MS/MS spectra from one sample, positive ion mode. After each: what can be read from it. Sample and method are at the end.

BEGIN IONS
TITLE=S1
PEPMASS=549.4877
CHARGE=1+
549.4883 100 C35H65O4+ precursor
265.2513 4
239.2380 7 C16H31O+
237.2222 6 C16H29O+
219.2097 6
165.1636 4 C12H21+
149.1329 5 C11H17+
137.1329 7 C10H17+
135.1165 15 C10H15+
123.1171 17
121.1013 19
111.1171 8 C8H15+
109.1013 21 C8H13+
107.0855 6 C8H11+
97.1014 22 C7H13+
95.0856 47 C7H11+
93.0700 12 C7H9+
91.9033 6
85.1015 18 C6H13+
83.0858 26 C6H11+
81.0701 36 C6H9+
79.0544 4 C6H7+
END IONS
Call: Composition C35H65O4+; not identified further. Likely class: Glycerolipids. Eluted at 10.3 min.

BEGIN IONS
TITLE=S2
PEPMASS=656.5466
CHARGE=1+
656.5470 9 C38H74NO7+ precursor
638.5367 28 C38H72NO6+ (loss of H2O)
624.5232 9
620.5276 10 C38H70NO5+ (loss of 2 H2O)
606.5112 14 C37H68NO5+ (loss of CH6O2)
410.3274 10 C24H44NO4+
330.2636 10 C18H36NO4+
326.2701 18 C19H36NO3+
312.2538 26 C18H34NO3+
308.2589 22 C19H34NO2+
294.2431 19 C18H32NO2+
235.2061 9 C16H27O+
234.2219 20 C16H28N+
146.0812 11 C6H12NO3+
130.0863 11 C6H12NO2+
116.0708 100 C5H10NO2+
114.0552 26 C5H8NO2+
109.1014 13 C8H13+
98.0603 15 C5H8NO+
95.0857 17 C7H11+
84.0447 92 C4H6NO+
81.0702 12 C6H9+
END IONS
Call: Ion C38H74NO7+, likely [M+H]+ of C38H73NO7; structure open. Eluted at 10.3 min.

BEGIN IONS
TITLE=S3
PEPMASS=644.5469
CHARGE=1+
644.5479 19 C37H74NO7+ precursor
626.5360 41 C37H72NO6+ (loss of H2O)
608.5270 27 C37H70NO5+ (loss of 2 H2O)
594.5099 8 C36H68NO5+ (loss of CH6O2)
330.2641 9 C18H36NO4+
326.2694 20 C19H36NO3+
314.3052 13 C19H40NO2+
312.2548 21 C18H34NO3+
308.2589 23 C19H34NO2+
300.2902 21 C18H38NO2+
294.2433 17 C18H32NO2+
248.2379 9 C17H30N+
234.2221 8 C16H28N+
146.0819 8 C6H12NO3+
116.0708 50 C5H10NO2+
114.0551 26 C5H8NO2+
102.0552 61 C4H8NO2+
98.0603 17 C5H8NO+
97.1013 9 C7H13+
95.0857 10 C7H11+
84.0447 100 C4H6NO+
83.0859 10 C6H11+
END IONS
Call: Ion C37H74NO7+, likely [M+H]+ of C37H73NO7; structure open. Eluted at 10.3 min.

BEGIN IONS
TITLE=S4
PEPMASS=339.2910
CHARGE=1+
339.2899 100 C21H39O3+ precursor
322.6926 4
265.2541 9
247.2420 8 C18H31+ (loss of C3H8O3)
163.1487 6 C12H19+
149.1329 8 C11H17+
142.9621 4
135.1170 12 C10H15+
127.9056 3
123.1174 4
121.1015 17
111.1167 5 C8H15+
111.0805 4 C7H11O+
109.1014 14 C8H13+
107.0856 9 C8H11+
97.1012 19 C7H13+
95.0857 27 C7H11+
93.0700 10 C7H9+
85.1011 6 C6H13+
83.0859 28 C6H11+
81.0703 20 C6H9+
79.0546 4 C6H7+
END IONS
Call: Composition C21H39O3+; not identified further. Likely class: Glycerolipids. Eluted at 10.3 min.

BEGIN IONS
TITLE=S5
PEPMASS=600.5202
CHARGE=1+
600.5206 22 C35H70NO6+ precursor
582.5095 27 C35H68NO5+ (loss of H2O)
568.4940 10 C34H66NO5+ (loss of CH4O)
564.5012 11 C35H66NO4+ (loss of 2 H2O)
550.4824 7 C34H64NO4+ (loss of CH6O2)
362.2913 11 C19H40NO5+
354.2993 8 C21H40NO3+
344.2803 12 C19H38NO4+
330.2628 15
326.2693 21 C19H36NO3+
312.2543 12 C18H34NO3+
308.2594 9 C19H34NO2+
294.2433 10 C18H32NO2+
256.2638 29 C16H34NO+
228.2326 9 C14H30NO+
146.0815 8 C6H12NO3+
116.0708 100 C5H10NO2+
114.0550 14 C5H8NO2+
98.0602 31 C5H8NO+
95.0856 7 C7H11+
84.0446 70 C4H6NO+
81.0703 7 C6H9+
END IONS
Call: Ion C35H70NO6+, likely [M+H]+ of C35H69NO6; structure open. Eluted at 10.3 min.

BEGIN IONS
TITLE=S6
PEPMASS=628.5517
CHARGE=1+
610.5416 27 C37H72NO5+ (loss of H2O)
592.5306 42 C37H70NO4+ (loss of 2 H2O)
414.3228 5 C23H44NO5+
328.2847 7 C19H38NO3+
310.2744 100 C19H36NO2+
300.2902 6 C18H38NO2+
293.2481 4
292.2639 38 C19H34NO+
132.0659 7 C5H10NO3+
121.0652 4 C8H9O+
114.0552 16 C5H8NO2+
112.0759 8 C6H10NO+
110.0602 13 C6H8NO+
107.0856 4 C8H11+
102.0551 9 C4H8NO2+
98.0603 6 C5H8NO+
97.1014 4
95.0856 4 C7H11+
93.0700 5 C7H9+
84.0446 12 C4H6NO+
83.0857 4 C6H11+
81.0701 4
END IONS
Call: Composition C37H74NO6+; not identified further. Eluted at 10.4 min.

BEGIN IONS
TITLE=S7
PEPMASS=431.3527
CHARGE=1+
431.3520 52 C28H47O3+ precursor
373.6525 4
221.1179 10 C13H17O3+
217.1227 5 C14H17O2+
207.1020 22 C12H15O3+
203.1071 10 C13H15O2+
193.0863 12 C11H13O3+
189.0913 8 C12H13O2+
181.0869 8 C10H13O3+
179.0707 8 C10H11O3+
177.0913 8 C11H13O2+
167.0706 100 C9H11O3+
165.0912 11 C10H13O2+
155.0877 4
151.0758 21 C9H11O2+
137.0599 10 C8H9O2+
131.0852 4
111.1175 4 C8H15+
95.0857 6 C7H11+
85.1015 10 C6H13+
83.0857 6 C6H11+
81.0704 6 C6H9+
END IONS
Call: Composition C28H47O3+; not identified further. Eluted at 10.5 min.

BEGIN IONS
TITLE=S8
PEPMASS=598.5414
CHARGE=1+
598.5452 10 C36H72NO5+ precursor
580.5297 59 C36H70NO4+ (loss of H2O)
566.5168 10 C35H68NO4+ (loss of CH4O)
562.5200 44 C36H68NO3+ (loss of 2 H2O)
548.5048 14 C35H66NO3+ (loss of CH6O2)
342.3008 15 C20H40NO3+
324.2899 100 C20H38NO2+
310.2744 44 C19H36NO2+
306.2792 16 C20H36NO+
296.2584 7 C18H34NO2+
292.2637 34 C19H34NO+
256.2636 6 C16H34NO+
146.0815 12 C6H12NO3+
124.0758 7 C7H10NO+
116.0707 8 C5H10NO2+
114.0551 10 C5H8NO2+
112.0757 10 C6H10NO+
110.0601 15 C6H8NO+
98.0602 10 C5H8NO+
95.0856 7 C7H11+
84.0447 9 C4H6NO+
83.0856 7 C6H11+
END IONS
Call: Ion C36H72NO5+, likely [M+H]+ of C36H71NO5; structure open. Eluted at 10.6 min.

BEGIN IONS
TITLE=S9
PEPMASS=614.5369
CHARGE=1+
614.5391 22 C36H72NO6+ precursor
596.5236 39 C36H70NO5+ (loss of H2O)
582.5071 10
578.5169 12 C36H68NO4+ (loss of 2 H2O)
564.5004 9 C35H66NO4+ (loss of CH6O2)
559.1075 6
376.3062 10 C20H42NO5+
358.2960 8 C20H40NO4+
344.2805 17 C19H38NO4+
340.2852 19 C20H38NO3+
326.2695 12 C19H36NO3+
322.2748 13 C20H36NO2+
308.2588 19 C19H34NO2+
290.2484 6 C19H32NO+
256.2635 36 C16H34NO+
248.2374 12 C17H30N+
146.0812 14 C6H12NO3+
130.0862 6 C6H12NO2+
116.0707 100 C5H10NO2+
114.0550 8 C5H8NO2+
98.0602 29 C5H8NO+
84.0446 69 C4H6NO+
END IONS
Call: Ion C36H72NO6+, likely [M+H]+ of C36H71NO6; structure open. Eluted at 10.6 min.

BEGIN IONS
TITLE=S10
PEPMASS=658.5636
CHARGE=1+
658.5685 15 C38H76NO7+ precursor
640.5510 29 C38H74NO6+ (loss of H2O)
626.5389 10
622.5405 10 C38H72NO5+ (loss of 2 H2O)
608.5253 14 C37H70NO5+ (loss of CH6O2)
412.3405 8
330.2644 8 C18H36NO4+
326.2698 17 C19H36NO3+
314.3049 16 C19H40NO2+
312.2540 15 C18H34NO3+
308.2595 17 C19H34NO2+
296.2952 6 C19H38NO+
294.2423 17 C18H32NO2+
235.2058 7 C16H27O+
234.2218 13 C16H28N+
146.0813 9 C6H12NO3+
130.0861 8 C6H12NO2+
116.0707 100 C5H10NO2+
114.0549 20 C5H8NO2+
98.0602 13 C5H8NO+
95.0856 7 C7H11+
84.0446 83 C4H6NO+
END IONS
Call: Best ion formula, uncertain: C38H76NO7+. Eluted at 10.7 min.

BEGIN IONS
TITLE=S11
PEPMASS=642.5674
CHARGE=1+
624.5562 42 C38H74NO5+ (loss of H2O)
610.5410 9 C37H72NO5+ (loss of CH4O)
606.5458 41 C38H72NO4+ (loss of 2 H2O)
592.5303 19 C37H70NO4+ (loss of CH6O2)
342.3002 8 C20H40NO3+
324.2898 100 C20H38NO2+
310.2741 54 C19H36NO2+
296.2593 7 C18H34NO2+
292.2636 46 C19H34NO+
278.2479 10 C18H32NO+
146.0811 14 C6H12NO3+
116.0706 12 C5H10NO2+
114.0550 23 C5H8NO2+
112.0757 14 C6H10NO+
110.0601 20 C6H8NO+
107.0856 7 C8H11+
98.0601 10 C5H8NO+
95.0855 10 C7H11+
93.0699 8 C7H9+
84.0445 16 C4H6NO+
83.0857 8 C6H11+
81.0701 8 C6H9+
END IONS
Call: Composition C38H76NO6+; not identified further. Eluted at 10.8 min.

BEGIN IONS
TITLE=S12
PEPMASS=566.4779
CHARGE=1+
344.2790 12 C19H38NO4+
326.2692 73 C19H36NO3+
312.2546 21 C18H34NO3+
280.2637 6 C18H34NO+
251.2373 10 C17H31O+
237.2204 5
233.2271 16 C17H29+
177.1642 5 C13H21+
149.1327 8 C11H17+
135.1169 17 C10H15+
123.1168 7
121.1014 22
111.1171 7 C8H15+
109.1016 14 C8H13+
107.0858 8 C8H11+
97.1014 13 C7H13+
95.0857 17 C7H11+
93.0702 8 C7H9+
91.9035 7
83.0857 16 C6H11+
81.0702 15 C6H9+
76.0396 100 C2H6NO2+
END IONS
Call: Composition C34H64NO5+; not identified further. Likely class: Carboxylic acids and derivatives. Eluted at 10.8 min.

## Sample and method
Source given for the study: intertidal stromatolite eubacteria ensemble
Acquired on: Q Exactive
Preparation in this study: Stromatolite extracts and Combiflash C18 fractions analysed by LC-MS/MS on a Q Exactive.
Setting: intertidal pool
Study: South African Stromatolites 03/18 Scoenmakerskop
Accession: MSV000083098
